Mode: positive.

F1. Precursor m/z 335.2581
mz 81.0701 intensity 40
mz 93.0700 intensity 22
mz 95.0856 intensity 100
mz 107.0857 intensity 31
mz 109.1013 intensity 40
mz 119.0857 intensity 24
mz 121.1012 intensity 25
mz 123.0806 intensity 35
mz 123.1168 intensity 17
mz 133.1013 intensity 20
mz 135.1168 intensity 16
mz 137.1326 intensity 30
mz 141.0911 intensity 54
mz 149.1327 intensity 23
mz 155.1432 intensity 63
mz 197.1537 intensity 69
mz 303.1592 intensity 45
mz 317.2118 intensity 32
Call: Ion formula C21H35O3+; adduct and structure open. Eluted at 10.5 min.
Assigned peaks: 81.0701 C6H9+ | 93.0700 C7H9+ | 95.0856 C7H11+ | 107.0857 C8H11+ | 109.1013 C8H13+ | 119.0857 C9H11+ | 121.1012 C9H13+ | 123.0806 C8H11O+ | 123.1168 C9H15+ | 133.1013 C10H13+ | 135.1168 C10H15+ | 137.1326 C10H17+ | 141.0911 C8H13O2+ | 149.1327 C11H17+ | 155.1432 C10H19O+ | 197.1537 C12H21O2+

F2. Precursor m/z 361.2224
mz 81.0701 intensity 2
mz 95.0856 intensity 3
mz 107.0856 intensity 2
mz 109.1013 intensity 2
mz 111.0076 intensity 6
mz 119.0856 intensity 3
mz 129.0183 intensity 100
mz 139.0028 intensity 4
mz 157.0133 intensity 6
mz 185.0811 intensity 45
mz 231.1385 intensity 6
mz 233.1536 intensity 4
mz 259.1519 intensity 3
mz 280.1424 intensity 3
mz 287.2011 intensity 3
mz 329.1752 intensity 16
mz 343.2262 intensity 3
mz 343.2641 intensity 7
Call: Tributyl citrate, CCCCOC(=O)CC(O)(CC(=O)OCCCC)C(=O)OCCCC or a close isomer (C18H32O7, [M+H]+). Class: Carboxylic acids and derivatives. Eluted at 10.5 min.
Candidates for C18H32O7 [M+H]+, with the chance of each: Tributyl citrate, CCCCOC(=O)CC(O)(CC(=O)OCCCC)C(=O)OCCCC, p=0.28 | tris(2-methylpropyl) 2-hydroxypropane-1,2,3-tricarboxylate, CC(C)COC(=O)CC(O)(CC(=O)OCC(C)C)C(=O)OCC(C)C, p=0.04 | not listed, p=0.68
Assigned peaks: 111.0076 C5H3O3+ | 129.0183 C5H5O4+ | 157.0133 C6H5O5+ | 185.0811 C9H13O4+ | 231.1385 C15H19O2+

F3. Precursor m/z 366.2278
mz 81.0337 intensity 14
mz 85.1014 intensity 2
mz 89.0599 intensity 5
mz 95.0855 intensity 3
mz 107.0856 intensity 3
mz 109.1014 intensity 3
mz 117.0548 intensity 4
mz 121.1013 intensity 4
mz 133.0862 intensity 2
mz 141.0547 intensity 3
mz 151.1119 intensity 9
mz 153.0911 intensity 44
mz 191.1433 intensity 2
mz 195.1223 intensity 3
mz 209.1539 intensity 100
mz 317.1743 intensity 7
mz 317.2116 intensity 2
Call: Ion formula C20H32NO5+; adduct and structure open. Eluted at 10.5 min.
Assigned peaks: 81.0337 C5H5O+ | 121.1013 C9H13+ | 151.1119 C10H15O+ | 153.0911 C9H13O2+ | 209.1539 C13H21O2+ | 317.1743 C19H25O4+

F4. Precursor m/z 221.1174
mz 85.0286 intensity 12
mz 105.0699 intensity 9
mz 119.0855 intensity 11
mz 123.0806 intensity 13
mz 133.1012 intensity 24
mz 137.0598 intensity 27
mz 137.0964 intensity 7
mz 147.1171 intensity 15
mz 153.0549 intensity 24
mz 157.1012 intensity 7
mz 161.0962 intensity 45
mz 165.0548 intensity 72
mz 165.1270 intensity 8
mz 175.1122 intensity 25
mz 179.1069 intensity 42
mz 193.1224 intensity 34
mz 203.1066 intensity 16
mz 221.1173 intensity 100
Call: Ion formula C13H17O3+; adduct and structure open. Eluted at 10.5 min.
Assigned peaks: 85.0286 C4H5O2+ | 105.0699 C8H9+ | 119.0855 C9H11+ | 123.0806 C8H11O+ | 133.1012 C10H13+ | 137.0598 C8H9O2+ | 137.0964 C9H13O+ | 147.1171 C11H15+ | 153.0549 C8H9O3+ | 157.1012 C12H13+ | 161.0962 C11H13O+ | 165.0548 C9H9O3+ | 165.1270 C11H17O+ | 175.1122 C12H15O+ | 179.1069 C11H15O2+ | 193.1224 C12H17O2+ | 203.1066 C13H15O2+ | 221.1173 C13H17O3+ (precursor)

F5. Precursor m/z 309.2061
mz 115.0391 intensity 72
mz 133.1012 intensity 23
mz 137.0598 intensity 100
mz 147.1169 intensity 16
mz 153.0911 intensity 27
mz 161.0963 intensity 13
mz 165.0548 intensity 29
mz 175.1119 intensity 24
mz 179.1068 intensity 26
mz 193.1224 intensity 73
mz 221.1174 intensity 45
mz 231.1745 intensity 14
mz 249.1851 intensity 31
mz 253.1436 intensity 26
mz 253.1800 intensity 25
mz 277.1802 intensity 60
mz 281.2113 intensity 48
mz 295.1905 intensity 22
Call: Ion formula C18H29O4+; adduct and structure open. Eluted at 10.6 min.
Assigned peaks: 115.0391 C5H7O3+ | 133.1012 C10H13+ | 137.0598 C8H9O2+ | 147.1169 C11H15+ | 153.0911 C9H13O2+ | 161.0963 C11H13O+ | 165.0548 C9H9O3+ | 175.1119 C12H15O+ | 179.1068 C11H15O2+ | 193.1224 C12H17O2+ | 221.1174 C13H17O3+ | 231.1745 C16H23O+ | 249.1851 C16H25O2+ | 253.1436 C14H21O4+ | 253.1800 C15H25O3+ | 277.1802 C17H25O3+ | 281.2113 C17H29O3+ | 295.1905 C17H27O4+

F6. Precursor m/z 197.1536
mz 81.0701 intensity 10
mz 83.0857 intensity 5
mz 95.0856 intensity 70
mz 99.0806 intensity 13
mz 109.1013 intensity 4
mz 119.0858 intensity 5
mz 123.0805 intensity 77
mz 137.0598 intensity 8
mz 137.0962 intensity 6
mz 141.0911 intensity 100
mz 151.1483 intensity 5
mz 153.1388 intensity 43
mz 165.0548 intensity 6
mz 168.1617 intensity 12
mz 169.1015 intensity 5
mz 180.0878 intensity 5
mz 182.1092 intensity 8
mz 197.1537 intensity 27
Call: Ion formula C12H21O2+; adduct and structure open. Eluted at 10.6 min.
Assigned peaks: 81.0701 C6H9+ | 83.0857 C6H11+ | 95.0856 C7H11+ | 99.0806 C6H11O+ | 109.1013 C8H13+ | 119.0858 C9H11+ | 123.0805 C8H11O+ | 137.0962 C9H13O+ | 141.0911 C8H13O2+ | 151.1483 C11H19+ | 197.1537 C12H21O2+ (precursor)

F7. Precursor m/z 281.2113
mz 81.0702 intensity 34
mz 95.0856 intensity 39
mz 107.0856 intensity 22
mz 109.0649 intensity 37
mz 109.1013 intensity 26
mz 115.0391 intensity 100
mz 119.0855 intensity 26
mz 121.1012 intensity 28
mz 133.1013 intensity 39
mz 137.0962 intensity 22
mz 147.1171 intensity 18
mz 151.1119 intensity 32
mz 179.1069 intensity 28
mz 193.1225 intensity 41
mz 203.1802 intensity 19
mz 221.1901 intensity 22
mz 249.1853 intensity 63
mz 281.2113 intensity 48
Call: Ion formula C17H29O3+; adduct and structure open. Eluted at 10.6 min.
Assigned peaks: 81.0702 C6H9+ | 95.0856 C7H11+ | 107.0856 C8H11+ | 109.0649 C7H9O+ | 109.1013 C8H13+ | 115.0391 C5H7O3+ | 119.0855 C9H11+ | 121.1012 C9H13+ | 133.1013 C10H13+ | 137.0962 C9H13O+ | 147.1171 C11H15+ | 151.1119 C10H15O+ | 179.1069 C11H15O2+ | 193.1225 C12H17O2+ | 203.1802 C15H23+ | 221.1901 C15H25O+ | 249.1853 C16H25O2+ | 281.2113 C17H29O3+ (precursor)

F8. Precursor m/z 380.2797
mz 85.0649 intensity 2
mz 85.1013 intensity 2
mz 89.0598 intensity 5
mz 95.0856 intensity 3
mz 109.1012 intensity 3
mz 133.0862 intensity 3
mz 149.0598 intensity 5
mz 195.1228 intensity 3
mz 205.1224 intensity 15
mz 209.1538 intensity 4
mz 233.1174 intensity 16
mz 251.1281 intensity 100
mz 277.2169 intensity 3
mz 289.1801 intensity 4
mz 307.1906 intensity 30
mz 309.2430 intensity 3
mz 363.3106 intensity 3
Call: Ion C22H38NO4+, likely [M+NH4]+ of C22H34O4; structure open. Eluted at 10.6 min.
Assigned peaks: 149.0598 C9H9O2+ | 205.1224 C13H17O2+ | 209.1538 C13H21O2+ | 251.1281 C14H19O4+ | 307.1906 C18H27O4+

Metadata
Source given for the study: Ocean Environmental Samples
Acquired on: Q Exactive
Study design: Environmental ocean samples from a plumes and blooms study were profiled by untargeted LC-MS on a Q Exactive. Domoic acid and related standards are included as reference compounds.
Run details: method: Q Exactive LC-MS
Study: 220420 PlumesBlooms EnvMetabOrbi
